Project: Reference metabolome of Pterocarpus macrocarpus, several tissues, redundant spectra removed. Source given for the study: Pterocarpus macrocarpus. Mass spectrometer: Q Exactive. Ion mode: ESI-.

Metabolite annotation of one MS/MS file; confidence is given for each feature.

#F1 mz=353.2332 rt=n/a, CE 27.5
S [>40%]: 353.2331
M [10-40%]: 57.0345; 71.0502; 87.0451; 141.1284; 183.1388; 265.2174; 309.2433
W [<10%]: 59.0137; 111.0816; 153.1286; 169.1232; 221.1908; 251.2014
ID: Ion C20H33O5-, likely [M-H]- of C20H34O5; structure open.
Assigned peaks: 353.2331: precursor; 265.2174: C17H29O2- (loss of C3H4O3); 251.2014: C16H27O2-; 221.1908: C15H25O-; 183.1388: C11H19O2-; 169.1232: C10H17O2-; 153.1286: C10H17O-; 141.1284: C9H17O-; 111.0816: C7H11O-; 87.0451: C4H7O2-; 71.0502: C4H7O-; 59.0137: C2H3O2-; 57.0345: C3H5O-

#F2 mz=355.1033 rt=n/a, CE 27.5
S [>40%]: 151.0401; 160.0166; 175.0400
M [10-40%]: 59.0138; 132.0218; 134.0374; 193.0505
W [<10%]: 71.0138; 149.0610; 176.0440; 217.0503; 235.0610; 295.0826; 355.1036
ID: Ion C16H19O9-, likely [M-H]- of C16H20O9; structure open. Likely class: Cinnamic acids and derivatives.
Chance of each structure for C16H20O9 [M-H]-: COc1cc(C=CC(=O)OC2C(O)OC(CO)C(O)C2O)ccc1O (47%); HY-N2723, COc1cc(C=CC(=O)OCC2OC(O)C(O)C(O)C2O)ccc1O (4%); Feruloyl Hexoside, COc1cc(C=CC(=O)OC2OC(CO)C(O)C(O)C2O)ccc1O (4%); other (45%)
Assigned peaks: 355.1036: precursor; 295.0826: C14H15O7- (loss of C2H4O2); 235.0610: C12H11O5-; 217.0503: C12H9O4-; 193.0505: C10H9O4-; 175.0400: C10H7O3-; 151.0401: C8H7O3-; 149.0610: C9H9O2-; 134.0374: C8H6O2-•; 71.0138: C3H3O2-; 59.0138: C2H3O2-

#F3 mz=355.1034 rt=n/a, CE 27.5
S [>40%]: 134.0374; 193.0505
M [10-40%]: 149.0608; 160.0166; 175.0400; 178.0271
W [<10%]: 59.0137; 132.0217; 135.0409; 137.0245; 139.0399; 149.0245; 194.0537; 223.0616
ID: Feruloyl Hexoside, COc1cc(C=CC(=O)OC2OC(CO)C(O)C(O)C2O)ccc1O or a close isomer (C16H20O9, [M-H]-). Likely class: Cinnamic acids and derivatives.
Chance of each structure for C16H20O9 [M-H]-: Feruloyl Hexoside, COc1cc(C=CC(=O)OC2OC(CO)C(O)C(O)C2O)ccc1O (41%); other (59%)
Assigned peaks: 223.0616: C11H11O5-; 193.0505: C10H9O4-; 178.0271: C9H6O4-•; 175.0400: C10H7O3-; 149.0608: C9H9O2-; 137.0245: C7H5O3-; 134.0374: C8H6O2-•; 59.0137: C2H3O2-

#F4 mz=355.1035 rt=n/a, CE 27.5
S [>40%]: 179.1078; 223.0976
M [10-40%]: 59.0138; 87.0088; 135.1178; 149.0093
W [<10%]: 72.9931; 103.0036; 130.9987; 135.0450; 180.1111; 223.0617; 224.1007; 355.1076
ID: Ion C16H19O9-, likely [M-H]- of C16H20O9; structure open.
Assigned peaks: 355.1076: precursor; 223.0976: C12H15O4-; 179.1078: C11H15O2-; 149.0093: C4H5O6-; 135.1178: C10H15-; 103.0036: C3H3O4-; 87.0088: C3H3O3-; 59.0138: C2H3O2-

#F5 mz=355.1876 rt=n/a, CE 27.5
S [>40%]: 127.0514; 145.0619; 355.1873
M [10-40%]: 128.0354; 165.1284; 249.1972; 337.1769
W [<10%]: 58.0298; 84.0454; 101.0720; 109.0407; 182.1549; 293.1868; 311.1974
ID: Ion C17H27N2O6-, likely [M-H]- of C17H28N2O6; structure open. Likely class: Carboxylic acids and derivatives.
Assigned peaks: 355.1873: precursor; 337.1769: C17H25N2O5- (loss of H2O); 249.1972: C15H25N2O-; 182.1549: C11H20NO-; 165.1284: C11H17O-; 145.0619: C5H9N2O3-; 128.0354: C5H6NO3-; 127.0514: C5H7N2O2-; 109.0407: C5H5N2O-; 101.0720: C4H9N2O-; 84.0454: C4H6NO-; 58.0298: C2H4NO-

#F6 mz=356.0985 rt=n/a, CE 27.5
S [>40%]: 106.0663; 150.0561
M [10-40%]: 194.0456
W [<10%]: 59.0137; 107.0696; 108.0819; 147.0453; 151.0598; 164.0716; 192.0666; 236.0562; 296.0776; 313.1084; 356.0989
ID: Ion C15H18NO9-, likely [M-H]- of C15H19NO9; structure open. Likely class: Pyridines and derivatives.
Assigned peaks: 356.0989: precursor; 236.0562: C11H10NO5-; 194.0456: C9H8NO4-; 192.0666: C10H10NO3-; 164.0716: C9H10NO2-; 150.0561: C8H8NO2-; 147.0453: C9H7O2-; 108.0819: C7H10N-; 106.0663: C7H8N-

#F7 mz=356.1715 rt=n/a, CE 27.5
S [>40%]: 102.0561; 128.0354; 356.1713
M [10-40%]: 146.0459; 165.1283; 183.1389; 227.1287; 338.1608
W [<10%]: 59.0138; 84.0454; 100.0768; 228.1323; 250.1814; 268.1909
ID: Composition C17H26NO7-; not identified further. Likely class: Carboxylic acids and derivatives.
Assigned peaks: 356.1713: precursor; 250.1814: C15H24NO2-; 227.1287: C12H19O4-; 183.1389: C11H19O2-; 165.1283: C11H17O-; 146.0459: C5H8NO4-; 128.0354: C5H6NO3-; 102.0561: C4H8NO2-; 84.0454: C4H6NO-

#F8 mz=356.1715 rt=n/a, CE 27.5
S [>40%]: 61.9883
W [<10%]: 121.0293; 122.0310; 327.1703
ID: Composition C17H26NO7-; not identified further.
Assigned peaks: 121.0293: C7H5O2-
